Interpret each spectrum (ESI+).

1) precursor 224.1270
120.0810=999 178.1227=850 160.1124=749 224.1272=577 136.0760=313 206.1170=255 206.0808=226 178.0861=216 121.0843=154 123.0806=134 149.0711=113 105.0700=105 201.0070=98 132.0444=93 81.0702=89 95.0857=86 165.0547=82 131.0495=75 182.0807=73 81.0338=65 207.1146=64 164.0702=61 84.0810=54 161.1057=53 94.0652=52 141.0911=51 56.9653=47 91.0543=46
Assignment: Ion formula C12H18NO3+; adduct and structure open. Likely class: Carboxylic acids and derivatives. Retention 44 s.
Fragment ions: 224.1272: C12H18NO3+ precursor; 206.1170: C12H16NO2+ loss of H2O; 182.0807: C9H12NO3+ loss of C3H6; 178.1227: C11H16NO+ loss of CH2O2; 178.0861: C10H12NO2+ loss of C2H6O; 165.0547: C9H9O3+ loss of C3H9N; 164.0702: C9H10NO2+ loss of C3H8O; 160.1124: C11H14N+ loss of CH2O2 + H2O; 141.0911: C8H13O2+ loss of C4H5NO; 136.0760: C8H10NO+ loss of C4H8O2; 131.0495: C9H7O+ loss of C3H11NO2; 123.0806: C8H11O+; 120.0810: C8H10N+; 105.0700: C8H9+; 95.0857: C7H11+; 94.0652: C6H8N+; 91.0543: C7H7+; 84.0810: C5H10N+; 81.0702: C6H9+; 81.0338: C5H5O+

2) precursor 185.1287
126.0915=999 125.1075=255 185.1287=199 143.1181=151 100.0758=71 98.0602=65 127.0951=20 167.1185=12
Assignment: Ion formula C9H17N2O2+; adduct and structure open. Likely class: Pyrrolidines. Retention 46 s.
Fragment ions: 185.1287: C9H17N2O2+ precursor; 143.1181: C7H15N2O+ loss of C2H2O; 126.0915: C7H12NO+ loss of C2H5NO; 125.1075: C7H13N2+ loss of C2H4O2; 100.0758: C5H10NO+ loss of C4H7NO; 98.0602: C5H8NO+ loss of C4H9NO

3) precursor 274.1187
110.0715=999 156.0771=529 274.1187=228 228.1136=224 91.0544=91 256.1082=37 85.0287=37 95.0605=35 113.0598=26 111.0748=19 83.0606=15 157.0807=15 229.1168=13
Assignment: [M+H]+ of C14H15N3O3; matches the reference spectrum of O=C(Cc1ccccc1)NC(Cc1cnc[nH]1)C(=O)O. Stereochemistry is not determined. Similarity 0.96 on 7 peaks. Retention 51 s.
Fragment ions: 274.1187: C14H16N3O3+ precursor; 256.1082: C14H14N3O2+ loss of H2O; 228.1136: C13H14N3O+ loss of CH2O2; 156.0771: C6H10N3O2+ (*NC(Cc1cnc[nH]1)C(=O)O); 110.0715: C5H8N3+ histidine immonium; 95.0605: C5H7N2+; 91.0544: C7H7+ benzyl/tropylium; 83.0606: C4H7N2+ (*Cc1cnc[nH]1)

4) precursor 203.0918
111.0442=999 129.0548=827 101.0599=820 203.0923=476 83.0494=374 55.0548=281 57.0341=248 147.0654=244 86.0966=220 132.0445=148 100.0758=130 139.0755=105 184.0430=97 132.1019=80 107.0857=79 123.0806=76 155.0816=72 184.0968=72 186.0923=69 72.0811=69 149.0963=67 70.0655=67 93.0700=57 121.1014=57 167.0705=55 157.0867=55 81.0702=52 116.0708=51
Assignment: C9H15O5+ fits the precursor and fragments; [M+H]+ of C9H14O5. Structure not assigned. Retention 45 s.
Fragment ions: 203.0923: C9H15O5+ precursor; 167.0705: C9H11O3+ loss of 2 H2O; 157.0867: C8H13O3+ loss of CH2O2; 147.0654: C6H11O4+ loss of C3H4O; 139.0755: C8H11O2+ loss of CH2O2 + H2O; 129.0548: C6H9O3+ loss of C3H6O2; 123.0806: C8H11O+ loss of CH4O4; 111.0442: C6H7O2+ loss of C3H8O3; 107.0857: C8H11+ loss of CH4O5; 101.0599: C5H9O2+; 93.0700: C7H9+; 83.0494: C5H7O+; 81.0702: C6H9+; 57.0341: C3H5O+; 55.0548: C4H7+

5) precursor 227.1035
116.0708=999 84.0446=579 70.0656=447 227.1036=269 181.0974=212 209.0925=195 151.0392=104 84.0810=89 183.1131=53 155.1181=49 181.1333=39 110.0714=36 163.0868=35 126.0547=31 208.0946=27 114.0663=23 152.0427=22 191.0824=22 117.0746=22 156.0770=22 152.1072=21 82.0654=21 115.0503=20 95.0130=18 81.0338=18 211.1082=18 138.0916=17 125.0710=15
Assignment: [M+H]+ of PyroGlu-Pro (C10H14N2O4); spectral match. O=C1CCC(C(=O)N2CCCC2C(=O)O)N1. Compound class: Organic acids and derivatives > Carboxylic acids and derivatives. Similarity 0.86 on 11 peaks. Retention 36 s.
Fragment ions: 227.1036: C10H15N2O4+ precursor; 209.0925: C10H13N2O3+ loss of H2O; 181.0974: C9H13N2O2+ loss of CH2O2; 125.0710: C6H9N2O+; 116.0708: C5H10NO2+; 84.0810: C5H10N+; 84.0446: C4H6NO+ (*C1CCC(=O)N1); 70.0656: C4H8N+ pyrrolinium (proline/pyrrolidine immonium)

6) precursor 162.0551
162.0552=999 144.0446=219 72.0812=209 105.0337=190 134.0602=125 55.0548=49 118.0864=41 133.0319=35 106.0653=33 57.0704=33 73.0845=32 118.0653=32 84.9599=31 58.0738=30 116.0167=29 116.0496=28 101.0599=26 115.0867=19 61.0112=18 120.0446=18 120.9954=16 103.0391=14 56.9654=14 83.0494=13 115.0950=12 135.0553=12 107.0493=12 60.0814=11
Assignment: Ion formula C9H8NO2+; adduct and structure open. Retention 41 s.
Fragment ions: 162.0552: C9H8NO2+ precursor; 144.0446: C9H6NO+ loss of H2O; 134.0602: C8H8NO+ loss of CO; 120.0446: C7H6NO+ loss of C2H2O; 118.0653: C8H8N+ loss of CO2; 116.0496: C8H6N+ loss of CH2O2; 107.0493: C7H7O+ loss of C2HNO; 106.0653: C7H8N+ loss of C2O2; 105.0337: C7H5O+ loss of C2H3NO

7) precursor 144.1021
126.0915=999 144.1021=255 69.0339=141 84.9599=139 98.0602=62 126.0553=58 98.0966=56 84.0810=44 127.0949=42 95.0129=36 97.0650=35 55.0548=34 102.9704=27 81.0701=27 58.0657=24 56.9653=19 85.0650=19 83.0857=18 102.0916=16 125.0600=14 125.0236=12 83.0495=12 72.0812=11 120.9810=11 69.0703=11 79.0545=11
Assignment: Ion formula C7H14NO2+; adduct and structure open. Retention 36 s.
Fragment ions: 144.1021: C7H14NO2+ precursor; 126.0915: C7H12NO+ loss of H2O; 98.0966: C6H12N+ loss of CH2O2; 98.0602: C5H8NO+ loss of C2H6O; 84.0810: C5H10N+ loss of C2H4O2; 69.0339: C4H5O+ loss of C3H9NO

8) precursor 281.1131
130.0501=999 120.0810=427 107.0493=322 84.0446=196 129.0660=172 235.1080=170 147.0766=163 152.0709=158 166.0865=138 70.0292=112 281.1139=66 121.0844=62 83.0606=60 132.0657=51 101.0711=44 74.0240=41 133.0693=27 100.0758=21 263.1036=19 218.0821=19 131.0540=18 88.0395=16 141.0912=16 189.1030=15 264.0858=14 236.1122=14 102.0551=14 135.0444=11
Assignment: Level 3: related to FA 9:4 amide of glutamine, with +O -CH2 (+1.9793 Da). (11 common, 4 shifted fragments) Ion C13H17N2O5+, neutral C13H16N2O5. The formula is firmer than the structure. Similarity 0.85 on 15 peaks. Retention 44 s.
Fragment ions: 281.1139: C13H17N2O5+ precursor; 264.0858: C13H14NO5+ loss of NH3; 263.1036: C13H15N2O4+ loss of H2O; 235.1080: C12H15N2O3+ loss of CH2O2; 152.0709: C8H10NO2+; 147.0766: C5H11N2O3+; 135.0444: C8H7O2+; 130.0501: C5H8NO3+; 129.0660: C5H9N2O2+; 120.0810: C8H10N+; 107.0493: C7H7O+; 102.0551: C4H8NO2+; 101.0711: C4H9N2O+; 84.0446: C4H6NO+; 83.0606: C4H7N2+

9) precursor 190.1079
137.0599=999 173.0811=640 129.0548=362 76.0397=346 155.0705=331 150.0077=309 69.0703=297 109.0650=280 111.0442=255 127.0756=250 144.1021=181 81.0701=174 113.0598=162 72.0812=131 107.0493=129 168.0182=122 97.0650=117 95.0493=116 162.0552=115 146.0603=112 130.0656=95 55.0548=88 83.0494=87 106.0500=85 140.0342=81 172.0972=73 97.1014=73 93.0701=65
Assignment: Ion formula C8H16NO4+; adduct and structure open. Likely class: Carboxylic acids and derivatives. Retention 51 s.
Fragment ions: 173.0811: C8H13O4+ loss of NH3; 172.0972: C8H14NO3+ loss of H2O; 155.0705: C8H11O3+ loss of H2O + NH3; 144.1021: C7H14NO2+ loss of CH2O2; 137.0599: C8H9O2+ loss of 2 H2O + NH3; 129.0548: C6H9O3+ loss of C2H7NO; 127.0756: C7H11O2+ loss of CH5NO2; 113.0598: C6H9O2+ loss of C2H7NO2; 111.0442: C6H7O2+ loss of C2H9NO2; 109.0650: C7H9O+ loss of CH7NO3; 107.0493: C7H7O+ loss of CH9NO3; 106.0500: C3H8NO3+ loss of C5H8O; 97.1014: C7H13+ loss of CH3NO4; 97.0650: C6H9O+ loss of C2H7NO3; 95.0493: C6H7O+ loss of C2H9NO3; 93.0701: C7H9+ loss of CH7NO4; 83.0494: C5H7O+; 81.0701: C6H9+; 76.0397: C2H6NO2+; 72.0812: C4H10N+; 69.0703: C5H9+; 55.0548: C4H7+

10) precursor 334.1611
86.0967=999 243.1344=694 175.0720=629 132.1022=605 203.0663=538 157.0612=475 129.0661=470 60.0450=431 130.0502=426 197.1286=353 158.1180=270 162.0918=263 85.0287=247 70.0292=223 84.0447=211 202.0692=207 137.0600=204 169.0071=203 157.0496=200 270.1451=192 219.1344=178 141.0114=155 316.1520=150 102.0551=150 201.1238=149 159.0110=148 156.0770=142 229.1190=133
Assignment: C13H24N3O7+; most likely C13H23N3O7 as [M+H]+. No structure assigned. Retention 50 s.
Fragment ions: 316.1520: C13H22N3O6+ loss of H2O; 270.1451: C12H20N3O4+ loss of CH2O2 + H2O; 243.1344: C11H19N2O4+ loss of C2H5NO3; 229.1190: C10H17N2O4+; 219.1344: C9H19N2O4+; 203.0663: C7H11N2O5+; 201.1238: C9H17N2O3+; 197.1286: C10H17N2O2+; 175.0720: C6H11N2O4+; 162.0918: C10H12NO+; 158.1180: C8H16NO2+; 157.0612: C6H9N2O3+; 157.0496: C7H9O4+; 156.0770: C6H10N3O2+; 137.0600: C8H9O2+; 132.1022: C6H14NO2+; 130.0502: C5H8NO3+; 129.0661: C5H9N2O2+; 102.0551: C4H8NO2+; 86.0967: C5H12N+; 85.0287: C4H5O2+; 84.0447: C4H6NO+; 70.0292: C3H4NO+; 60.0450: C2H6NO+

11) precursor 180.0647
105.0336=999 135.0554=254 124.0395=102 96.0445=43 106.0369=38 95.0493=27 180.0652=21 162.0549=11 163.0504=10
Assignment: [M+H]+ of C9H9NO3: Hippuric acid, O=C(O)CNC(=O)c1ccccc1. Likely class: Benzene and substituted derivatives. Retention 44 s.
Possible structures for C9H9NO3 [M+H]+ (probability): Hippuric acid, O=C(O)CNC(=O)c1ccccc1, p=0.91; none of these, p=0.09
Fragment ions: 180.0652: C9H10NO3+ precursor; 124.0395: C6H6NO2+ loss of C3H4O; 105.0336: C7H5O+ benzoyl; 96.0445: C5H6NO+ loss of C4H4O2

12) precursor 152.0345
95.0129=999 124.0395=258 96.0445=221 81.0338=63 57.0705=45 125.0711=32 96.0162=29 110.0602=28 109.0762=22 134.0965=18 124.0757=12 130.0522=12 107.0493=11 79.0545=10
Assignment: Ion formula C7H6NO3+; adduct and structure open. Retention 37 s.
Fragment ions: 124.0395: C6H6NO2+ loss of CO; 96.0445: C5H6NO+ loss of C2O2; 95.0129: C5H3O2+ loss of C2H3NO; 81.0338: C5H5O+ loss of C2HNO2

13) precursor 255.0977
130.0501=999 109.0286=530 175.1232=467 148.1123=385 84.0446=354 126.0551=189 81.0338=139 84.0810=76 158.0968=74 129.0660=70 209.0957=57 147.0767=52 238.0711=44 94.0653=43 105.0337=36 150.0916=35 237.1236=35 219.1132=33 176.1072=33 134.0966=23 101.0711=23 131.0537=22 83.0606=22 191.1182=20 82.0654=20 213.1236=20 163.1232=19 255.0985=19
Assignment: Ion formula C11H15N2O5+; adduct and structure open. Likely class: Carboxylic acids and derivatives. Retention 45 s.
Fragment ions: 255.0985: C11H15N2O5+ precursor; 238.0711: C11H12NO5+ loss of NH3; 148.1123: C10H14N+; 147.0767: C5H11N2O3+; 130.0501: C5H8NO3+; 129.0660: C5H9N2O2+; 126.0551: C6H8NO2+; 109.0286: C6H5O2+; 94.0653: C6H8N+; 84.0810: C5H10N+; 84.0446: C4H6NO+; 81.0338: C5H5O+

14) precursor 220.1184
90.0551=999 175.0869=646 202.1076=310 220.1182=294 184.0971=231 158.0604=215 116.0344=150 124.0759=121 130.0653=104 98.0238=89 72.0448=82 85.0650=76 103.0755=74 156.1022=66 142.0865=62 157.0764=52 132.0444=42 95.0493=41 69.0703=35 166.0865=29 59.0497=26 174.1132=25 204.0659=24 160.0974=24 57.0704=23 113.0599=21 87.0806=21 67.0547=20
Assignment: [M+H]+ of C9H17NO5: pantothenic acid, CC(C)(CO)C(O)C(=O)NCCC(=O)O. Retention 36 s.
Possible structures for C9H17NO5 [M+H]+ (probability): pantothenic acid, CC(C)(CO)C(O)C(=O)NCCC(=O)O, p=0.95; none of these, p=0.05
Fragment ions: 220.1182: C9H18NO5+ precursor; 202.1076: C9H16NO4+ loss of H2O; 184.0971: C9H14NO3+ loss of 2 H2O; 156.1022: C8H14NO2+ loss of CH2O2 + H2O; 142.0865: C7H12NO2+ loss of C2H6O3; 132.0444: C8H6NO+ loss of CH12O4; 130.0653: C9H8N+ loss of H10O5; 124.0759: C7H10NO+ loss of C2H8O4; 116.0344: C4H6NO3+ (*C(=O)NCCC(=O)O); 103.0755: C5H11O2+ (*C(O)C(C)(C)CO); 98.0238: C4H4NO2+; 95.0493: C6H7O+; 90.0551: C3H8NO2+; 85.0650: C5H9O+; 72.0448: C3H6NO+

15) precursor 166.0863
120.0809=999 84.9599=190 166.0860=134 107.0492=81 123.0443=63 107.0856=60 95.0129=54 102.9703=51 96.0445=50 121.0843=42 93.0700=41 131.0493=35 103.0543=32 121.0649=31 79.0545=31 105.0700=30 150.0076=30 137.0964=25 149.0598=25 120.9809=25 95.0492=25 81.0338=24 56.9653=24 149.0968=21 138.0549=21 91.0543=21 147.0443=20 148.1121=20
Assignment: Level 3: C9H11NO2 | [M+H]+ | Phenylalanine or isomer | NC(Cc1ccccc1)C(=O)O. Class: Organic acids and derivatives > Carboxylic acids and derivatives. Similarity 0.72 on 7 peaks. Retention 44 s.
Fragment ions: 166.0860: C9H12NO2+ precursor; 149.0598: C9H9O2+ loss of NH3; 131.0493: C9H7O+ loss of H2O + NH3; 120.0809: C8H10N+ loss of CH2O2; 107.0492: C7H7O+ loss of C2H5NO; 103.0543: C8H7+ loss of CH5NO2; 95.0492: C6H7O+ loss of C3H5NO; 93.0700: C7H9+ loss of C2H3NO2; 91.0543: C7H7+ loss of C2H5NO2; 79.0545: C6H7+ loss of C3H5NO2

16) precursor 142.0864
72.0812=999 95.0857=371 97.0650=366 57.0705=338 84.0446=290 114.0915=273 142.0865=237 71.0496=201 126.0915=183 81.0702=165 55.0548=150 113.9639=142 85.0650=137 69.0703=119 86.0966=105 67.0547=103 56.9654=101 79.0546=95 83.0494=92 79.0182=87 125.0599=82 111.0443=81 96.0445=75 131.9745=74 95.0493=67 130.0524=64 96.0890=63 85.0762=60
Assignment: Ion formula C7H12NO2+; adduct and structure open. Retention 51 s.
Fragment ions: 142.0865: C7H12NO2+ precursor; 125.0599: C7H9O2+ loss of NH3; 114.0915: C6H12NO+ loss of CO; 111.0443: C6H7O2+ loss of CH5N; 97.0650: C6H9O+ loss of CH3NO; 96.0445: C5H6NO+ loss of C2H6O; 95.0493: C6H7O+ loss of CH5NO; 86.0966: C5H12N+ loss of C2O2; 85.0650: C5H9O+ loss of C2H3NO; 84.0446: C4H6NO+ loss of C3H6O; 83.0494: C5H7O+ loss of C2H5NO; 81.0702: C6H9+ loss of CH3NO2; 79.0546: C6H7+ loss of CH5NO2; 79.0182: C5H3O+ loss of C2H9NO; 72.0812: C4H10N+ loss of C3H2O2; 71.0496: C4H7O+ loss of C3H5NO; 69.0703: C5H9+ loss of C2H3NO2; 67.0547: C5H7+ loss of C2H5NO2; 57.0705: C4H9+ loss of C3H3NO2; 55.0548: C4H7+ loss of C3H5NO2

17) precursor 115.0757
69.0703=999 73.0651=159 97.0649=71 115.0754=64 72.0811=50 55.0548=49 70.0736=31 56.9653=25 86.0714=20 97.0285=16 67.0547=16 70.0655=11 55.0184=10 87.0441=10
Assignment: C6H11O2+; most likely C6H10O2 as [M+H]+. No structure assigned. Likely class: Lactones. Retention 42 s.
Fragment ions: 115.0754: C6H11O2+ precursor; 97.0649: C6H9O+ loss of H2O; 73.0651: C4H9O+ loss of C2H2O; 69.0703: C5H9+ loss of CH2O2; 55.0548: C4H7+ loss of C2H4O2

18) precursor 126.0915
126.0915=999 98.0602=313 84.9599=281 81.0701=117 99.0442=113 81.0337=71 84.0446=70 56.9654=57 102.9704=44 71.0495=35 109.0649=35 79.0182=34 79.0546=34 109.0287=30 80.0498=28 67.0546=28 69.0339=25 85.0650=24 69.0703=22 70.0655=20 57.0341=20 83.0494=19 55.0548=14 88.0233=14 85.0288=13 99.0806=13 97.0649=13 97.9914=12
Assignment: Ion formula C7H12NO+; adduct and structure open. Possibly formed in the source. Retention 44 s.
Fragment ions: 126.0915: C7H12NO+ precursor; 109.0649: C7H9O+ loss of NH3; 99.0806: C6H11O+ loss of HCN; 98.0602: C5H8NO+ loss of C2H4; 97.0649: C6H9O+ loss of CH3N; 85.0650: C5H9O+ loss of C2H3N; 84.0446: C4H6NO+ loss of C3H6; 83.0494: C5H7O+ loss of C2H5N; 81.0701: C6H9+ loss of CH3NO; 81.0337: C5H5O+ loss of C2H7N; 80.0498: C5H6N+ loss of C2H6O; 79.0546: C6H7+ loss of CH5NO; 71.0495: C4H7O+ loss of C3H5N; 70.0655: C4H8N+ loss of C3H4O; 69.0703: C5H9+ loss of C2H3NO; 69.0339: C4H5O+ loss of C3H7N; 67.0546: C5H7+ loss of C2H5NO; 57.0341: C3H5O+ loss of C4H7N; 55.0548: C4H7+ loss of C3H5NO

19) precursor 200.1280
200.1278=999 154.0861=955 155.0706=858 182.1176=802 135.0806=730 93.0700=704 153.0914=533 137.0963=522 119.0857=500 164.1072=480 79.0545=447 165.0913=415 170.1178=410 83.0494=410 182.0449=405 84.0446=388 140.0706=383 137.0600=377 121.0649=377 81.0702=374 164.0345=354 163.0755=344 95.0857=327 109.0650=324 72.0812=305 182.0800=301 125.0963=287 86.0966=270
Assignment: Ion formula C10H18NO3+; adduct and structure open. Retention 49 s.
Fragment ions: 200.1278: C10H18NO3+ precursor; 182.1176: C10H16NO2+ loss of H2O; 170.1178: C9H16NO2+ loss of CH2O; 165.0913: C10H13O2+ loss of H2O + NH3; 164.1072: C10H14NO+ loss of 2 H2O; 155.0706: C8H11O3+ loss of C2H7N; 154.0861: C8H12NO2+ loss of C2H6O; 153.0914: C9H13O2+ loss of CH5NO; 140.0706: C7H10NO2+ loss of C3H8O; 137.0963: C9H13O+ loss of CH5NO2; 137.0600: C8H9O2+ loss of C2H9NO; 135.0806: C9H11O+ loss of CH7NO2; 125.0963: C8H13O+ loss of C2H5NO2; 121.0649: C8H9O+ loss of C2H9NO2; 119.0857: C9H11+ loss of CH7NO3; 109.0650: C7H9O+ loss of C3H9NO2; 95.0857: C7H11+; 93.0700: C7H9+; 86.0966: C5H12N+; 84.0446: C4H6NO+; 83.0494: C5H7O+; 81.0702: C6H9+; 79.0545: C6H7+; 72.0812: C4H10N+

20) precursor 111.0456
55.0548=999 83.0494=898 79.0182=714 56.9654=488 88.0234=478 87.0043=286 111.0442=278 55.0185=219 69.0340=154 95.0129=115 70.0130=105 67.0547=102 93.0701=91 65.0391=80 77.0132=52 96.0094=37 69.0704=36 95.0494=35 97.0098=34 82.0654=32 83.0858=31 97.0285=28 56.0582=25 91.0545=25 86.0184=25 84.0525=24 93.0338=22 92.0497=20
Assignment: Ion formula C6H7O2+; adduct and structure open. Retention 50 s.
Fragment ions: 111.0442: C6H7O2+ precursor; 95.0129: C5H3O2+ loss of CH4; 83.0494: C5H7O+ loss of CO; 79.0182: C5H3O+ loss of CH4O; 69.0340: C4H5O+ loss of C2H2O; 67.0547: C5H7+ loss of CO2; 65.0391: C5H5+ loss of CH2O2; 55.0548: C4H7+ loss of C2O2; 55.0185: C3H3O+ loss of C3H4O

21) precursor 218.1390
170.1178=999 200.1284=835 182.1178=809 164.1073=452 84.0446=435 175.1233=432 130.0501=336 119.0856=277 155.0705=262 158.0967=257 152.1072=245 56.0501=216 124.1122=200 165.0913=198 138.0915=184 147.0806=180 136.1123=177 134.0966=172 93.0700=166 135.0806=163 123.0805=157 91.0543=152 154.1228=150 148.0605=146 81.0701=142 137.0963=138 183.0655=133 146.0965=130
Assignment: Ion formula C10H20NO4+; adduct and structure open. Retention 48 s.
Fragment ions: 200.1284: C10H18NO3+ loss of H2O; 182.1178: C10H16NO2+ loss of 2 H2O; 170.1178: C9H16NO2+ loss of CH4O2; 165.0913: C10H13O2+ loss of 2 H2O + NH3; 164.1073: C10H14NO+ loss of 3 H2O; 155.0705: C8H11O3+ loss of C2H9NO; 154.1228: C9H16NO+ loss of CH2O2 + H2O; 152.1072: C9H14NO+ loss of CH6O3; 148.0605: C5H10NO4+ loss of C5H10; 147.0806: C10H11O+ loss of H9NO3; 146.0965: C10H12N+ loss of H8O4; 138.0915: C8H12NO+ loss of C2H8O3; 137.0963: C9H13O+ loss of CH7NO3; 136.1123: C9H14N+ loss of CH6O4; 135.0806: C9H11O+ loss of CH9NO3; 134.0966: C9H12N+ loss of CH8O4; 130.0501: C5H8NO3+ loss of C5H12O; 124.1122: C8H14N+ loss of C2H6O4; 123.0805: C8H11O+ loss of C2H9NO3; 119.0856: C9H11+ loss of CH9NO4; 93.0700: C7H9+; 91.0543: C7H7+; 84.0446: C4H6NO+; 81.0701: C6H9+; 56.0501: C3H6N+

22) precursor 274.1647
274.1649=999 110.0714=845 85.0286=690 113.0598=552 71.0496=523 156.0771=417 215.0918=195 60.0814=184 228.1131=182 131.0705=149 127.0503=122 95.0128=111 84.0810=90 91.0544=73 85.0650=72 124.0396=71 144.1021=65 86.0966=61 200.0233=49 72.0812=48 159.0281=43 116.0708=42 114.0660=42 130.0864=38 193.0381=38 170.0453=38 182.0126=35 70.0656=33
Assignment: CAR 6:1;O, C13H23NO5, [M+H]+; acylcarnitine by its class-specific fragments. Retention 38 s.
Fragment ions: 274.1649: C13H24NO5+ precursor; 215.0918: C10H15O5+ loss of C3H9N; 159.0281: C6H7O5+; 144.1021: C7H14NO2+; 131.0705: C6H11O3+; 130.0864: C6H12NO2+; 124.0396: C6H6NO2+; 116.0708: C5H10NO2+; 113.0598: C6H9O2+; 95.0128: C5H3O2+; 91.0544: C7H7+; 86.0966: C5H12N+; 85.0650: C5H9O+; 85.0286: C4H5O2+; 84.0810: C5H10N+; 72.0812: C4H10N+; 71.0496: C4H7O+; 60.0814: C3H10N+

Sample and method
Organism: Homo sapiens
Instrument: Q Exactive
Material: urine
Extract: methanol
Method: C18 positive ESI, Q Exactive
Clinical group: healthy
Project: Amerindians UrbanizationGradient
